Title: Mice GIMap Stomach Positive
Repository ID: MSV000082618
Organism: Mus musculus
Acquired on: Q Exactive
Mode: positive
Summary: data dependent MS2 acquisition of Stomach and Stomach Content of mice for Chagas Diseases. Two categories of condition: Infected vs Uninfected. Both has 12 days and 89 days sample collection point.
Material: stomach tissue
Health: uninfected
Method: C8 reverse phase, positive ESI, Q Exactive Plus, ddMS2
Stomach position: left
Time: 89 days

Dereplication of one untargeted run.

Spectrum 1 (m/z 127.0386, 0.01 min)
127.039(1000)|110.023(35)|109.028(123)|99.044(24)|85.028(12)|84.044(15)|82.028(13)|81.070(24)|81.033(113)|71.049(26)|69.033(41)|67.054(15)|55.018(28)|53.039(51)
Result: Composition C6H7O3+; not identified further.
Annotated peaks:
  53.039 = C4H5+ (loss of C2H2O3)
  55.018 = C3H3O+ (loss of C3H4O2)
  69.033 = C4H5O+ (loss of C2H2O2)
  71.049 = C4H7O+ (loss of C2O2)
  81.033 = C5H5O+ (loss of CH2O2)
  85.028 = C4H5O2+ (loss of C2H2O)
  99.044 = C5H7O2+ (loss of CO)
  109.028 = C6H5O2+ (loss of H2O)
  127.039 = C6H7O3+ (precursor)

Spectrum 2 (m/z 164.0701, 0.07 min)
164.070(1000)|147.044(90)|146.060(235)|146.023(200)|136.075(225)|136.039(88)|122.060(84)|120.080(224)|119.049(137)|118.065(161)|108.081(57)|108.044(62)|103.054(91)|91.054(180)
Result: Composition C9H10NO2+; not identified further.
Annotated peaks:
  91.054 = C7H7+ (loss of C2H3NO2)
  103.054 = C8H7+ (loss of CH3NO2)
  108.044 = C6H6NO+ (loss of C3H4O)
  108.081 = C7H10N+ (loss of C2O2)
  118.065 = C8H8N+ (loss of CH2O2)
  119.049 = C8H7O+ (loss of CH3NO)
  120.080 = C8H10N+ (loss of CO2)
  122.060 = C7H8NO+ (loss of C2H2O)
  136.039 = C7H6NO2+ (loss of C2H4)
  136.075 = C8H10NO+ (loss of CO)
  146.060 = C9H8NO+ (loss of H2O)
  147.044 = C9H7O2+ (loss of NH3)
  164.070 = C9H10NO2+ (precursor)

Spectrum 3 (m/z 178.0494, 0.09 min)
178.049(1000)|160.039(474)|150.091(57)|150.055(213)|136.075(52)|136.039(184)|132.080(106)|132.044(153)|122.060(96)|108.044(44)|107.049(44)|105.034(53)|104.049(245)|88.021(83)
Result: Composition C9H8NO3+; not identified further.
Annotated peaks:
  104.049 = C7H6N+ (loss of C2H2O3)
  105.034 = C7H5O+ (loss of C2H3NO2)
  107.049 = C7H7O+ (loss of C2HNO2)
  108.044 = C6H6NO+ (loss of C3H2O2)
  122.060 = C7H8NO+ (loss of C2O2)
  132.044 = C8H6NO+ (loss of CH2O2)
  136.039 = C7H6NO2+ (loss of C2H2O)
  150.055 = C8H8NO2+ (loss of CO)
  160.039 = C9H6NO2+ (loss of H2O)
  178.049 = C9H8NO3+ (precursor)

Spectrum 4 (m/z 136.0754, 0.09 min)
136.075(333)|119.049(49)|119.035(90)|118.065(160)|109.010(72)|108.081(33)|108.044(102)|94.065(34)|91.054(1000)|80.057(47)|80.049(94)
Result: Composition C8H10NO+; not identified further. Class: Benzene and substituted derivatives.
Annotated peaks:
  80.049 = C5H6N+ (loss of C3H4O)
  91.054 = C7H7+ (loss of CH3NO)
  108.044 = C6H6NO+ (loss of C2H4)
  118.065 = C8H8N+ (loss of H2O)
  119.049 = C8H7O+ (loss of NH3)
  136.075 = C8H10NO+ (precursor)

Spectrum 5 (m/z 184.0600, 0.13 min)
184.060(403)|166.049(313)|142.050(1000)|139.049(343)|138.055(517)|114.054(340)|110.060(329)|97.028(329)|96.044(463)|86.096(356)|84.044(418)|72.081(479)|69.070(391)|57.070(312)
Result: Composition C8H10NO4+; not identified further.
Annotated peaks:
  69.070 = C5H9+
  84.044 = C4H6NO+
  96.044 = C5H6NO+ (loss of C3H4O3)
  97.028 = C5H5O2+ (loss of C3H5NO2)
  110.060 = C6H8NO+ (loss of C2H2O3)
  114.054 = C5H8NO2+ (loss of C3H2O2)
  138.055 = C7H8NO2+ (loss of CH2O2)
  142.050 = C6H8NO3+ (loss of C2H2O)
  166.049 = C8H8NO3+ (loss of H2O)
  184.060 = C8H10NO4+ (precursor)

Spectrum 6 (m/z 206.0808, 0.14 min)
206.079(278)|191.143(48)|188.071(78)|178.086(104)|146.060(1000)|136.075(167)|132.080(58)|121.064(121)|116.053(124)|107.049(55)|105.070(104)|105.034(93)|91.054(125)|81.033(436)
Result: Composition C11H12NO3+; not identified further.
Annotated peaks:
  81.033 = C5H5O+
  91.054 = C7H7+
  105.034 = C7H5O+
  105.070 = C8H9+
  107.049 = C7H7O+ (loss of C4H5NO2)
  121.064 = C8H9O+ (loss of C3H3NO2)
  132.080 = C9H10N+ (loss of C2H2O3)
  136.075 = C8H10NO+ (loss of C3H2O2)
  146.060 = C9H8NO+ (loss of C2H4O2)
  178.086 = C10H12NO2+ (loss of CO)
  188.071 = C11H10NO2+ (loss of H2O)
  206.079 = C11H12NO3+ (precursor)

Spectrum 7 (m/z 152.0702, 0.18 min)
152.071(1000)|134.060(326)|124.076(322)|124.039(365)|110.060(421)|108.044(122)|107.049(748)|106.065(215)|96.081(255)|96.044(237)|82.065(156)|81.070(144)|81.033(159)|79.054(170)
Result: Composition C8H10NO2+; not identified further.
Annotated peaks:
  79.054 = C6H7+ (loss of C2H3NO2)
  81.033 = C5H5O+ (loss of C3H5NO)
  81.070 = C6H9+ (loss of C2HNO2)
  82.065 = C5H8N+ (loss of C3H2O2)
  96.044 = C5H6NO+ (loss of C3H4O)
  96.081 = C6H10N+ (loss of C2O2)
  106.065 = C7H8N+ (loss of CH2O2)
  107.049 = C7H7O+ (loss of CH3NO)
  108.044 = C6H6NO+ (loss of C2H4O)
  110.060 = C6H8NO+ (loss of C2H2O)
  124.039 = C6H6NO2+ (loss of C2H4)
  124.076 = C7H10NO+ (loss of CO)
  134.060 = C8H8NO+ (loss of H2O)
  152.071 = C8H10NO2+ (precursor)

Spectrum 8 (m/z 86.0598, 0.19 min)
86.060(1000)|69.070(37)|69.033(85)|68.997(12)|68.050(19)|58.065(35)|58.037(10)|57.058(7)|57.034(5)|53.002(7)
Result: Composition C4H8NO+; not identified further.
Annotated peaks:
  57.034 = C3H5O+ (loss of CH3N)
  58.065 = C3H8N+ (loss of CO)
  68.050 = C4H6N+ (loss of H2O)
  69.033 = C4H5O+ (loss of NH3)
  86.060 = C4H8NO+ (precursor)

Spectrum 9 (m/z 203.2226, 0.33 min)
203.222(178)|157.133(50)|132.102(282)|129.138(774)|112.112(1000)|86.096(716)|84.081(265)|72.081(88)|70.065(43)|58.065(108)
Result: Level 3: C10H26N4 | [M+H]+ | Spermine or isomer | NCCCNCCCCNCCCN.
Annotated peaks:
  58.065 = C3H8N+
  84.081 = C5H10N+
  86.096 = C5H12N+
  129.138 = C7H17N2+ (loss of C3H10N2)
  203.222 = C10H27N4+ (precursor)

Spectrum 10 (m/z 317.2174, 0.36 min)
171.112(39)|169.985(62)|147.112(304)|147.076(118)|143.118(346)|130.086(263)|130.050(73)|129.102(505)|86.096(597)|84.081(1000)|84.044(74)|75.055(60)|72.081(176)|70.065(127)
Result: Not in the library, but it fragments like isoleucylisoleucyllysine (CCC(C)C(N)C(=O)NC(C(=O)NC(CCCCN)C(=O)O)C(C)CC) offset by -56.0626 = -C4H8. Likely C14H28N4O4, observed as [M+H]+. The scaffold is a hypothesis.
Annotated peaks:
  70.065 = C4H8N+
  72.081 = C4H10N+
  84.044 = C4H6NO+
  84.081 = C5H10N+
  86.096 = C5H12N+
  129.102 = C6H13N2O+
  130.050 = C5H8NO3+
  130.086 = C6H12NO2+
  143.118 = C7H15N2O+
  147.112 = C6H15N2O2+
  171.112 = C8H15N2O2+

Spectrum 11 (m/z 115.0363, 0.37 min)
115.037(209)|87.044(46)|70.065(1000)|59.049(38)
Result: Not annotated.

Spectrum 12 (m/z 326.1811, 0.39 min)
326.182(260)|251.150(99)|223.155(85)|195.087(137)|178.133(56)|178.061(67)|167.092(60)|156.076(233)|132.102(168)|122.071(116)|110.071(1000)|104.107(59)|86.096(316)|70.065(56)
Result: Likely formula C14H23N5O4 ([M+H]+, ion C14H24N5O4+).
Annotated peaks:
  70.065 = C4H8N+
  86.096 = C5H12N+
  104.107 = C5H14NO+
  110.071 = C5H8N3+
  122.071 = C6H8N3+
  132.102 = C6H14NO2+
  156.076 = C6H10N3O2+
  167.092 = C7H11N4O+
  178.061 = C8H8N3O2+
  178.133 = C10H16N3+
  195.087 = C8H11N4O2+
  223.155 = C11H19N4O+
  251.150 = C12H19N4O2+ (loss of C2H5NO2)
  326.182 = C14H24N5O4+ (precursor)

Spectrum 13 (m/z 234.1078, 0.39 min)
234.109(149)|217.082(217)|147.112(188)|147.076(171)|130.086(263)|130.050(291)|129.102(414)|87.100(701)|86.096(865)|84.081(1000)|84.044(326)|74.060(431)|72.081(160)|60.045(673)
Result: Likely formula C8H15N3O5 ([M+H]+, ion C8H16N3O5+).
Possible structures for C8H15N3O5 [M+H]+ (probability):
  Ser-Gln, NC(=O)CCC(NC(=O)C(N)CO)C(=O)O (0.16)
  something else (0.84)
Annotated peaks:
  60.045 = C2H6NO+
  72.081 = C4H10N+
  74.060 = C3H8NO+
  84.044 = C4H6NO+
  84.081 = C5H10N+
  86.096 = C5H12N+
  129.102 = C6H13N2O+
  130.050 = C5H8NO3+
  130.086 = C6H12NO2+
  147.076 = C5H11N2O3+ (loss of C3H5NO2)
  147.112 = C6H15N2O2+ (loss of C2HNO3)
  217.082 = C8H13N2O5+ (loss of NH3)
  234.109 = C8H16N3O5+ (precursor)

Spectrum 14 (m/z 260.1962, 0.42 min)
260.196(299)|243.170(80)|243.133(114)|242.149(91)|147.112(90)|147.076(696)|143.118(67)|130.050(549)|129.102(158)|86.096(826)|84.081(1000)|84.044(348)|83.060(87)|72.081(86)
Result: Composition C12H26N3O3+; not identified further.
Annotated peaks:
  72.081 = C4H10N+
  83.060 = C4H7N2+
  84.044 = C4H6NO+
  84.081 = C5H10N+
  86.096 = C5H12N+
  129.102 = C6H13N2O+
  130.050 = C5H8NO3+
  143.118 = C7H15N2O+
  147.076 = C5H11N2O3+
  147.112 = C6H15N2O2+
  243.170 = C12H23N2O3+ (loss of NH3)
  260.196 = C12H26N3O3+ (precursor)

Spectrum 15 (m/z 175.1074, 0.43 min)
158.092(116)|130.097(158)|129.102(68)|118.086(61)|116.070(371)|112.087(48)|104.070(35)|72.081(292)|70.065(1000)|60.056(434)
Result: Likely formula C7H14N2O3 ([M+H]+, ion C7H15N2O3+).
Possible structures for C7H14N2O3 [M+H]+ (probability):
  Gly-Val, CC(C)C(NC(=O)CN)C(=O)O (0.50)
  something else (0.50)
Annotated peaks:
  70.065 = C4H8N+
  72.081 = C4H10N+
  116.070 = C5H10NO2+ (loss of C2H5NO)
  118.086 = C5H12NO2+ (loss of C2H3NO)
  129.102 = C6H13N2O+ (loss of CH2O2)

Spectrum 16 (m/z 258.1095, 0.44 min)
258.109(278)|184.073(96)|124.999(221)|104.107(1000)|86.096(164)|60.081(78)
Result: Unassigned.

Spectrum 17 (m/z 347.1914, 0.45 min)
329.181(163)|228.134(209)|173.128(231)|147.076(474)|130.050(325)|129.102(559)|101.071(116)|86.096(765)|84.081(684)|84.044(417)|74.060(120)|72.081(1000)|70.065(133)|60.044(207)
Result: Likely formula C14H26N4O6 ([M+H]+, ion C14H27N4O6+). Class: Polypeptides.
Annotated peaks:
  60.044 = C2H6NO+
  70.065 = C4H8N+
  72.081 = C4H10N+
  74.060 = C3H8NO+
  84.044 = C4H6NO+
  84.081 = C5H10N+
  86.096 = C5H12N+
  101.071 = C4H9N2O+
  129.102 = C6H13N2O+
  130.050 = C5H8NO3+
  147.076 = C5H11N2O3+
  173.128 = C8H17N2O2+
  228.134 = C10H18N3O3+
  329.181 = C14H25N4O5+ (loss of H2O)

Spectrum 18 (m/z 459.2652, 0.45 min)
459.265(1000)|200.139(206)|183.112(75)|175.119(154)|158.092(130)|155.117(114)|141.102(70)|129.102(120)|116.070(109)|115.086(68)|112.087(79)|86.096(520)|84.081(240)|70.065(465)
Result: Likely formula C18H34N8O6 ([M+H]+, ion C18H35N8O6+).
Possible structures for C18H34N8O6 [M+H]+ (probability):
  CC(C)CC(NC(=O)C(N)CC(N)=O)C(=O)NCC(=O)NC(CCCNC(=N)N)C(=O)O (in silico) (0.12)
  something else (0.88)
Annotated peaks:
  70.065 = C4H8N+
  84.081 = C5H10N+
  86.096 = C5H12N+
  112.087 = C5H10N3+
  115.086 = C5H11N2O+
  116.070 = C5H10NO2+
  129.102 = C6H13N2O+
  141.102 = C7H13N2O+
  155.117 = C8H15N2O+
  158.092 = C6H12N3O2+
  175.119 = C6H15N4O2+
  183.112 = C9H15N2O2+
  200.139 = C9H18N3O2+
  459.265 = C18H35N8O6+ (precursor)

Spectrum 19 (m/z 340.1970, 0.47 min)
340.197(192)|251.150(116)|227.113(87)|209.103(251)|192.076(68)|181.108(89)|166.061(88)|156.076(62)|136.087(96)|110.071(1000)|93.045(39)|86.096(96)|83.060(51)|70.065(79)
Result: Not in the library, but it fragments like Histidinyl-Leucine (CC(C)CC(NC(=O)C(N)Cc1c[nH]cn1)C(=O)O) offset by +71.0371 = +C3H5NO. Likely C15H25N5O4, observed as [M+H]+. The formula is firmer than the structure.
Annotated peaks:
  70.065 = C4H8N+
  83.060 = C4H7N2+
  86.096 = C5H12N+
  110.071 = C5H8N3+
  156.076 = C6H10N3O2+
  166.061 = C7H8N3O2+
  181.108 = C8H13N4O+
  209.103 = C9H13N4O2+
  227.113 = C9H15N4O3+
  251.150 = C12H19N4O2+ (loss of C3H7NO2)
  340.197 = C15H26N5O4+ (precursor)

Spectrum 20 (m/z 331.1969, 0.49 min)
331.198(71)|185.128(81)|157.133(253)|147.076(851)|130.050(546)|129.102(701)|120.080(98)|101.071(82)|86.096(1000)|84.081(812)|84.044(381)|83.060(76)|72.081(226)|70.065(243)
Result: Likely formula C14H26N4O5 ([M+H]+, ion C14H27N4O5+).
Possible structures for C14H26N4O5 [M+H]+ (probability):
  Ala-Leu-Gln, CC(C)CC(NC(=O)C(C)N)C(=O)NC(CCC(N)=O)C(=O)O (0.10)
  Ile-Ala-Gln, CCC(C)C(N)C(=O)NC(C)C(=O)NC(CCC(N)=O)C(=O)O (0.06)
  Leu-Ala-Gln, CC(C)CC(N)C(=O)NC(C)C(=O)NC(CCC(N)=O)C(=O)O (0.05)
  Ala-Ile-Gln, CCC(C)C(NC(=O)C(C)N)C(=O)NC(CCC(N)=O)C(=O)O (0.05)
  something else (0.74)
Annotated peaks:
  70.065 = C4H8N+
  72.081 = C4H10N+
  83.060 = C4H7N2+
  84.044 = C4H6NO+
  84.081 = C5H10N+
  86.096 = C5H12N+
  101.071 = C4H9N2O+
  120.080 = C8H10N+
  129.102 = C6H13N2O+
  130.050 = C5H8NO3+
  147.076 = C5H11N2O3+
  157.133 = C8H17N2O+
  185.128 = C9H17N2O2+
  331.198 = C14H27N4O5+ (precursor)

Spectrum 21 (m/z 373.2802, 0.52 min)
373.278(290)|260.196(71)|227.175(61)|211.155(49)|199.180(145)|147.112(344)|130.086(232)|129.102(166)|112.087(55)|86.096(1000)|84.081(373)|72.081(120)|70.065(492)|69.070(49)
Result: [M+H]+ of C18H36N4O4. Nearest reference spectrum isoleucylisoleucyllysine, CCC(C)C(N)C(=O)NC(C(=O)NC(CCCCN)C(=O)O)C(C)CC; the fit is partial, so an isomer is as likely.
Annotated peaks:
  70.065 = C4H8N+
  72.081 = C4H10N+
  84.081 = C5H10N+
  86.096 = C5H12N+
  129.102 = C6H13N2O+
  130.086 = C6H12NO2+
  147.112 = C6H15N2O2+
  199.180 = C11H23N2O+
  227.175 = C12H23N2O2+
  260.196 = C12H26N3O3+
  373.278 = C18H37N4O4+ (precursor)

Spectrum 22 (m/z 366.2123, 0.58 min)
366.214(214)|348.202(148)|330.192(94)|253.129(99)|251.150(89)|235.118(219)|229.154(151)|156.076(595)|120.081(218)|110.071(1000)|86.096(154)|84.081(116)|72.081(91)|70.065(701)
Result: Likely formula C17H27N5O4 ([M+H]+, ion C17H28N5O4+).
Possible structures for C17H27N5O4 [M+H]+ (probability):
  CC(C)CC(N)C(=O)N1CCCC1C(=O)NC(Cc1cnc[nH]1)C(=O)O (0.49)
  CCC(C)C(N)C(=O)N1CCCC1C(=O)NC(Cc1cnc[nH]1)C(=O)O (0.06)
  something else (0.45)
Annotated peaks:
  70.065 = C4H8N+
  72.081 = C4H10N+
  84.081 = C5H10N+
  86.096 = C5H12N+
  110.071 = C5H8N3+
  120.081 = C8H10N+
  156.076 = C6H10N3O2+
  229.154 = C11H21N2O3+
  235.118 = C11H15N4O2+
  251.150 = C12H19N4O2+
  253.129 = C11H17N4O3+
  330.192 = C17H24N5O2+ (loss of 2 H2O)
  348.202 = C17H26N5O3+ (loss of H2O)
  366.214 = C17H28N5O4+ (precursor)

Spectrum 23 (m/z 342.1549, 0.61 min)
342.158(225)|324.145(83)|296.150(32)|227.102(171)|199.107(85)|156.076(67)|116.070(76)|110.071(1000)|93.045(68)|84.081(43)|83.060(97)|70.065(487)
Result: Level 3: C17H19N5O3 | [M+H]+ | His Trp from METLIN or isomer | NC(Cc1c[nH]cn1)C(=O)NC(Cc1c[nH]c2ccccc12)C(=O)O.
Annotated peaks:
  83.060 = C4H7N2+
  110.071 = C5H8N3+
  156.076 = C6H10N3O2+
  296.150 = C16H18N5O+ (loss of CH2O2)
  324.145 = C17H18N5O2+ (loss of H2O)
  342.158 = C17H20N5O3+ (precursor)

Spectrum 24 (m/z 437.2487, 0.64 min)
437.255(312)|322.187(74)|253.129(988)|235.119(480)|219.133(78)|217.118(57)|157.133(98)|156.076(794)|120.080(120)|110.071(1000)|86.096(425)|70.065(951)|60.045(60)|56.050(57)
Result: Likely formula C20H32N6O5 ([M+H]+, ion C20H33N6O5+). Class: Polypeptides.
Possible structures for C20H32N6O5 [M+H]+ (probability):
  CCC(C)C(NC(=O)C(C)N)C(=O)N1CCCC1C(=O)NC(Cc1cnc[nH]1)C(=O)O (in silico) (0.08)
  CC(C)CC(NC(=O)C(C)N)C(=O)N1CCCC1C(=O)NC(Cc1cnc[nH]1)C(=O)O (in silico) (0.07)
  something else (0.85)
Annotated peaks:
  56.050 = C3H6N+
  60.045 = C2H6NO+
  70.065 = C4H8N+
  86.096 = C5H12N+
  110.071 = C5H8N3+
  120.080 = C8H10N+
  156.076 = C6H10N3O2+
  157.133 = C8H17N2O+
  219.133 = C9H19N2O4+
  235.119 = C11H15N4O2+
  253.129 = C11H17N4O3+
  322.187 = C15H24N5O3+
  437.255 = C20H33N6O5+ (precursor)

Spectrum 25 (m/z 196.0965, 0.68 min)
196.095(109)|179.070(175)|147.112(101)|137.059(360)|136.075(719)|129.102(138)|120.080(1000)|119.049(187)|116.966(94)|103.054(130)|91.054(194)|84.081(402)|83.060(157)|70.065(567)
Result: Composition C10H14NO3+; not identified further.
Annotated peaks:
  70.065 = C4H8N+
  84.081 = C5H10N+
  91.054 = C7H7+
  103.054 = C8H7+ (loss of C2H7NO3)
  119.049 = C8H7O+ (loss of C2H7NO2)
  120.080 = C8H10N+ (loss of C2H4O3)
  136.075 = C8H10NO+ (loss of C2H4O2)
  137.059 = C8H9O2+ (loss of C2H5NO)
  179.070 = C10H11O3+ (loss of NH3)
  196.095 = C10H14NO3+ (precursor)

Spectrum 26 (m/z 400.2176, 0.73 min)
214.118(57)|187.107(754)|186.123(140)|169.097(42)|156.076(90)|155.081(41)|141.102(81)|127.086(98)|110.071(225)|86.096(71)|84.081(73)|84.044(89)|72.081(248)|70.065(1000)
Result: Likely formula C17H29N5O6 ([M+H]+, ion C17H30N5O6+).
Possible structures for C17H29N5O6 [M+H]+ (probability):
  CC(NC(=O)C1CCCN1C(=O)C(NC(=O)C(N)CC(N)=O)C(C)C)C(=O)O (in silico) (0.18)
  something else (0.82)
Annotated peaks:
  70.065 = C4H8N+
  72.081 = C4H10N+
  84.044 = C4H6NO+
  84.081 = C5H10N+
  86.096 = C5H12N+
  110.071 = C5H8N3+
  127.086 = C6H11N2O+
  141.102 = C7H13N2O+
  155.081 = C7H11N2O2+
  156.076 = C6H10N3O2+
  169.097 = C8H13N2O2+
  186.123 = C8H16N3O2+
  187.107 = C8H15N2O3+
  214.118 = C9H16N3O3+

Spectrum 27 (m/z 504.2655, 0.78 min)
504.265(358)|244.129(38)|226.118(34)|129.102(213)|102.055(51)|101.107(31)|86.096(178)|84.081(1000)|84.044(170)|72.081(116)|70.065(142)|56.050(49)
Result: Composition C21H38N5O9+; not identified further.
Annotated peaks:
  56.050 = C3H6N+
  70.065 = C4H8N+
  72.081 = C4H10N+
  84.044 = C4H6NO+
  84.081 = C5H10N+
  86.096 = C5H12N+
  102.055 = C4H8NO2+
  129.102 = C6H13N2O+
  504.265 = C21H38N5O9+ (precursor)

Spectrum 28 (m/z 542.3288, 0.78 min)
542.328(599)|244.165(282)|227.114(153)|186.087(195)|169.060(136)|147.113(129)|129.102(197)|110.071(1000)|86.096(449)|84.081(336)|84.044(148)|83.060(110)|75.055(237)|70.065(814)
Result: Likely formula C24H43N7O7 ([M+H]+, ion C24H44N7O7+).
Annotated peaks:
  70.065 = C4H8N+
  75.055 = C2H7N2O+
  83.060 = C4H7N2+
  84.044 = C4H6NO+
  84.081 = C5H10N+
  86.096 = C5H12N+
  110.071 = C5H8N3+
  129.102 = C6H13N2O+
  147.113 = C6H15N2O2+
  169.060 = C7H9N2O3+
  186.087 = C7H12N3O3+
  227.114 = C9H15N4O3+
  244.165 = C11H22N3O3+
  542.328 = C24H44N7O7+ (precursor)

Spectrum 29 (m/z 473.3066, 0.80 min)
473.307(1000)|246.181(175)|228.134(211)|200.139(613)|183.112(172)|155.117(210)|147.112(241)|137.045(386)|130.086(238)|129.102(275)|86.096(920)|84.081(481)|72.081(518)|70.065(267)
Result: Likely formula C21H40N6O6 ([M+H]+, ion C21H41N6O6+). Class: Polypeptides.
Possible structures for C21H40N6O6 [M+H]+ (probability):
  CC(C)CC(NC(=O)C(N)CC(N)=O)C(=O)NC(C(=O)NC(CCCCN)C(=O)O)C(C)C (in silico) (0.17)
  CCC(C)C(NC(=O)C(N)CC(N)=O)C(=O)NC(C(=O)NC(CCCCN)C(=O)O)C(C)C (in silico) (0.05)
  something else (0.78)
Annotated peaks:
  70.065 = C4H8N+
  72.081 = C4H10N+
  84.081 = C5H10N+
  86.096 = C5H12N+
  129.102 = C6H13N2O+
  130.086 = C6H12NO2+
  137.045 = C5H5N4O+
  147.112 = C6H15N2O2+
  155.117 = C8H15N2O+
  183.112 = C9H15N2O2+
  200.139 = C9H18N3O2+
  228.134 = C10H18N3O3+
  246.181 = C11H24N3O3+
  473.307 = C21H41N6O6+ (precursor)

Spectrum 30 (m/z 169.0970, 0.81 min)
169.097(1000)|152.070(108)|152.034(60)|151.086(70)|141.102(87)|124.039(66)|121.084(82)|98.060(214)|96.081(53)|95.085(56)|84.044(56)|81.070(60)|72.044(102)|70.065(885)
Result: Composition C8H13N2O2+; not identified further.
Annotated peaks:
  70.065 = C4H8N+ (loss of C4H5NO2)
  72.044 = C3H6NO+ (loss of C5H7NO)
  81.070 = C6H9+ (loss of C2H4N2O2)
  84.044 = C4H6NO+ (loss of C4H7NO)
  95.085 = C7H11+ (loss of CH2N2O2)
  96.081 = C6H10N+ (loss of C2H3NO2)
  98.060 = C5H8NO+ (loss of C3H5NO)
  124.039 = C6H6NO2+ (loss of C2H7N)
  141.102 = C7H13N2O+ (loss of CO)
  151.086 = C8H11N2O+ (loss of H2O)
  152.070 = C8H10NO2+ (loss of NH3)
  169.097 = C8H13N2O2+ (precursor)

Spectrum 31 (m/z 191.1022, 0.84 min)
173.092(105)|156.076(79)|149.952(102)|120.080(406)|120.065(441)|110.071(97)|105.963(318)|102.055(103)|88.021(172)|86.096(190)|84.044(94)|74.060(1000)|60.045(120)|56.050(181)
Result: Likely formula C7H14N2O4 ([M+H]+, ion C7H15N2O4+).
Possible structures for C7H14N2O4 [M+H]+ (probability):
  alanyl-threonine, CC(N)C(=O)NC(C(=O)O)C(C)O (0.46)
  H-thr-ala-oh, CC(NC(=O)C(N)C(C)O)C(=O)O (0.03)
  something else (0.51)
Annotated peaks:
  56.050 = C3H6N+
  60.045 = C2H6NO+
  74.060 = C3H8NO+
  84.044 = C4H6NO+
  86.096 = C5H12N+
  102.055 = C4H8NO2+ (loss of C3H7NO2)
  120.065 = C4H10NO3+ (loss of C3H5NO)
  173.092 = C7H13N2O3+ (loss of H2O)

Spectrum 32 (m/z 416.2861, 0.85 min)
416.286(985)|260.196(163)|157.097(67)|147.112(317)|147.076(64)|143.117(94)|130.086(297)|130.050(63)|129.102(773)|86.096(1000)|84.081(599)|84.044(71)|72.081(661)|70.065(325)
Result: Likely formula C19H37N5O5 ([M+H]+, ion C19H38N5O5+).
Annotated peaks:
  70.065 = C4H8N+
  72.081 = C4H10N+
  84.044 = C4H6NO+
  84.081 = C5H10N+
  86.096 = C5H12N+
  129.102 = C6H13N2O+
  130.050 = C5H8NO3+
  130.086 = C6H12NO2+
  143.117 = C7H15N2O+
  147.076 = C5H11N2O3+
  147.112 = C6H15N2O2+
  157.097 = C7H13N2O2+
  260.196 = C12H26N3O3+
  416.286 = C19H38N5O5+ (precursor)

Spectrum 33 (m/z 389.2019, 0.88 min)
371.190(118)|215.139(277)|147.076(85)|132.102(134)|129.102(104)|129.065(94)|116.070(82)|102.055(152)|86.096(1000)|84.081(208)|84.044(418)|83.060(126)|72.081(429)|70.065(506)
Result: Likely formula C16H28N4O7 ([M+H]+, ion C16H29N4O7+). Class: Carboxylic acids and derivatives.
Possible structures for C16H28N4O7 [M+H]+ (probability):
  Gln-Glu-Leu, CC(C)CC(NC(=O)C(CCC(=O)O)NC(=O)C(N)CCC(N)=O)C(=O)O (0.33)
  Gln-Glu-Ile, CCC(C)C(NC(=O)C(CCC(=O)O)NC(=O)C(N)CCC(N)=O)C(=O)O (0.09)
  Glu-Gln-Leu, CC(C)CC(NC(=O)C(CCC(N)=O)NC(=O)C(N)CCC(=O)O)C(=O)O (0.08)
  something else (0.50)
Annotated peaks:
  70.065 = C4H8N+
  72.081 = C4H10N+
  83.060 = C4H7N2+
  84.044 = C4H6NO+
  84.081 = C5H10N+
  86.096 = C5H12N+
  102.055 = C4H8NO2+
  116.070 = C5H10NO2+
  129.065 = C5H9N2O2+
  129.102 = C6H13N2O+
  132.102 = C6H14NO2+
  147.076 = C5H11N2O3+
  215.139 = C10H19N2O3+
